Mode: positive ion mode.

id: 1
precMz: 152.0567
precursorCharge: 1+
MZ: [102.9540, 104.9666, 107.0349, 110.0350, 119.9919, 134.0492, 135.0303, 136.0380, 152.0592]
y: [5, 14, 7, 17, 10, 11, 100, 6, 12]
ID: Ion formula C5H6N5O+; adduct and structure open. Retention time: 0.9 min.

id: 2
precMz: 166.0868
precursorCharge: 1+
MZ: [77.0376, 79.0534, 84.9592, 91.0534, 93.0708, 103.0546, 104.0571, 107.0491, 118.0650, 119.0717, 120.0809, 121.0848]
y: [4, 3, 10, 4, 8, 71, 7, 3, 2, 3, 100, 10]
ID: Peaks explained: 120.0809 C8H10N+, 103.0546 C8H7+, 93.0708 C7H9+, 91.0534 C7H7+. [M+H]+, C9H11NO2, c1cccc(CC(N)C(=O)O)c1, Phenylalanine [level 2]. Retention time: 1.2 min.

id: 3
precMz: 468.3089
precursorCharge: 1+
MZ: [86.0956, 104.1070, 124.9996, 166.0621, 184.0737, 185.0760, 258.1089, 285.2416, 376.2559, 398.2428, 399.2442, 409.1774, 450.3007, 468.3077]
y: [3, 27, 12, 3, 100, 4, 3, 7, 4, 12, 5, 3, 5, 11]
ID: [M+H]+ of LPC 14:0, C22H46NO7P (rule-based lipid annotation). Retention time: 6.1 min.

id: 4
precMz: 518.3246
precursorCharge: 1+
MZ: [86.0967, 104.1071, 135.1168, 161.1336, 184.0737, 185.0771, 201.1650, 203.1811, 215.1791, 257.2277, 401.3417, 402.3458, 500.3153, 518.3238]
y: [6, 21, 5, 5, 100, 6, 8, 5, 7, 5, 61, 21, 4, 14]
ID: Lipid: LPC 18:3 (C26H48NO7P, [M+H]+). Retention time: 6.2 min.

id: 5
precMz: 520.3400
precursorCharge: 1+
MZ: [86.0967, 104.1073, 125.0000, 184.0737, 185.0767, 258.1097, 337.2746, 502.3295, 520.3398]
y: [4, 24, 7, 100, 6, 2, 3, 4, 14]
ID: Fragment formulas: 502.3295 C26H49NO6P+, 184.0737 C5H15NO4P+, 125.0000 C2H6O4P+, 104.1073 C5H14NO+, 86.0967 C5H12N+. Lipid: LPC 18:2 (C26H50NO7P, [M+H]+). Retention time: 6.5 min.

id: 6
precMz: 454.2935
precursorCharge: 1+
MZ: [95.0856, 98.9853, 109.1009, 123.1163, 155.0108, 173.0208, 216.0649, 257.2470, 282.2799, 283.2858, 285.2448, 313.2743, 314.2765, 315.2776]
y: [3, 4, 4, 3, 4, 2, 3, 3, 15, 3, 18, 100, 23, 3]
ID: Assigned ions: 313.2743 C19H37O3+, 282.2799 C18H36NO+. Level 3: LPE 16:0 | C21H44NO7P | [M+H]+. Retention time: 6.6 min.

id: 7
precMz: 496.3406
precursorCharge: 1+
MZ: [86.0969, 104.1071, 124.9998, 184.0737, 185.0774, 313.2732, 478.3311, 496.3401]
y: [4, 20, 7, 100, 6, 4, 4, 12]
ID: lysophosphatidylcholine; LPC 16:0; C24H50NO7P; [M+H]+. Retention time: 6.7 min.

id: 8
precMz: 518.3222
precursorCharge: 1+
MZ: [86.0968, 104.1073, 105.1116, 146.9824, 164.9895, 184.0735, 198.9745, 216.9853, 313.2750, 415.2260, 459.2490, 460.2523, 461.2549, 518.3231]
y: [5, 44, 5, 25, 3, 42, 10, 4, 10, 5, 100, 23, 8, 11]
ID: [M+Na]+ of C24H50NO7P. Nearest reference: LPC 16:0; the fit is partial. Branching and the place of the chain on the backbone are not determined. Retention time: 6.7 min.

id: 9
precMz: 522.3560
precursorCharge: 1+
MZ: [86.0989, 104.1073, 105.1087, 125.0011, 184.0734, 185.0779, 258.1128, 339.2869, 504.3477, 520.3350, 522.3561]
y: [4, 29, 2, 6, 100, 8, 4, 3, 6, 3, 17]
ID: Assigned ions: 184.0734 C5H15NO4P+, 104.1073 C5H14NO+. [M+H]+ of LPC 18:1, C26H52NO7P (rule-based lipid annotation). The chain is known only by its carbons and double bonds. Retention time: 6.9 min.

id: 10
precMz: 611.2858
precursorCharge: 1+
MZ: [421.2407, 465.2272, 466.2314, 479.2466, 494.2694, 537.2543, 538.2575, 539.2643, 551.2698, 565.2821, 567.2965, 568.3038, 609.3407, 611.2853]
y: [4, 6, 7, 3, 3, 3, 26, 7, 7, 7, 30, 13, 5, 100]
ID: Assigned ions: 567.2965 C34H39N4O4+, 565.2821 C34H37N4O4+, 539.2643 C32H35N4O4+, 465.2272 C28H33O6+. C35H39N4O6+; most likely C35H38N4O6 as [M+H]+. No structure assigned. Retention time: 7.1 min.

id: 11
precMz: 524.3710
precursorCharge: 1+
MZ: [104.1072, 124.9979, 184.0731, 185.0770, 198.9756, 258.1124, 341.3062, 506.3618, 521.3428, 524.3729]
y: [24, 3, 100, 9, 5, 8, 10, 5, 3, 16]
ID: Level 3: LPC 18:0 | C26H54NO7P | [M+H]+. Retention time: 7.5 min.

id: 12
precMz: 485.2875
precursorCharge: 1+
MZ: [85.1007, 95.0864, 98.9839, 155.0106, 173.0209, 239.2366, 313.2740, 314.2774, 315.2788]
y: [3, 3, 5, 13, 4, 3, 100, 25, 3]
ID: C22H45O9P, seen as [M+H]+: LPG 16:0. Retention time: 7.6 min.

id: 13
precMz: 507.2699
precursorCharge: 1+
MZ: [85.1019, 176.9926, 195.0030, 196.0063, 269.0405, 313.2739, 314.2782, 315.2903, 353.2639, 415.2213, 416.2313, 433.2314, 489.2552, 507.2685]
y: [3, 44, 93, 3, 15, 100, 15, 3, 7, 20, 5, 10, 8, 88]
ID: [M+Na]+ of LPG 16:0, C22H45O9P. Retention time: 7.6 min.

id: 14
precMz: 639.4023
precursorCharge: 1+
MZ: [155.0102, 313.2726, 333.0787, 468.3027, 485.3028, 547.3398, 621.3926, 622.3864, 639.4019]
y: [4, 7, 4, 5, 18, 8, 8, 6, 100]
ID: Main product ions: 621.3926 C40H54NaO4+, 547.3398 C33H48NaO5+, 485.3028 C31H42NaO3+. C40H56NaO5+; most likely C40H56O5 as [M+Na]+. No structure assigned. Retention time: 7.7 min.
Ranked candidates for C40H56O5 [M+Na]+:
  Fucoxanthinol, CC(C=C=C1C(C)(C)CC(O)CC1(C)O)=CC=CC(C)=CC=CC=C(C)C=CC=C(C)C(=O)CC12OC1(C)CC(O)CC2(C)C, p=0.17
  Allenicmytiloxanthin, CC(C=C=C1C(C)(C)CC(O)CC1(C)O)=CC=CC(C)=CC=CC=C(C)C=CC=C(C)C(O)=CC(=O)C1(C)CC(O)CC1(C)C, p=0.04
  Cyclomytiloxanthin, CC(C=CC=C(C)C=CC12OC(CC1(C)C)CC2(C)O)=CC=CC=C(C)C=CC=C(C)C(O)=CC(=O)C1(C)CC(O)CC1(C)C, p=0.03
  something else, p=0.76

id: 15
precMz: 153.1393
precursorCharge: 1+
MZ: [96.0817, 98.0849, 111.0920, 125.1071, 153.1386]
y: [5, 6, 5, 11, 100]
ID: Ion formula C9H17N2+; adduct and structure open. Retention time: 9.7 min.

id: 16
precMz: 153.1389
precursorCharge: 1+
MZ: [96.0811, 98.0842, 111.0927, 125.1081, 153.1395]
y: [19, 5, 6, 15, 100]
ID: Main product ions: 125.1081 C7H13N2+, 111.0927 C6H11N2+, 96.0811 C6H10N+. Ion formula C9H17N2+; adduct and structure open. Retention time: 10.2 min.

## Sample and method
Source: Kyphosus
Acquired on: maXis
Material: gut digesta
Gut section: hindgut 1
Extract: 50% MeOH/H2O
Method: polar C18, ESI positive, DDA, maXis HD
Data set: Fishgut Samples from Kona June 2019
Tags: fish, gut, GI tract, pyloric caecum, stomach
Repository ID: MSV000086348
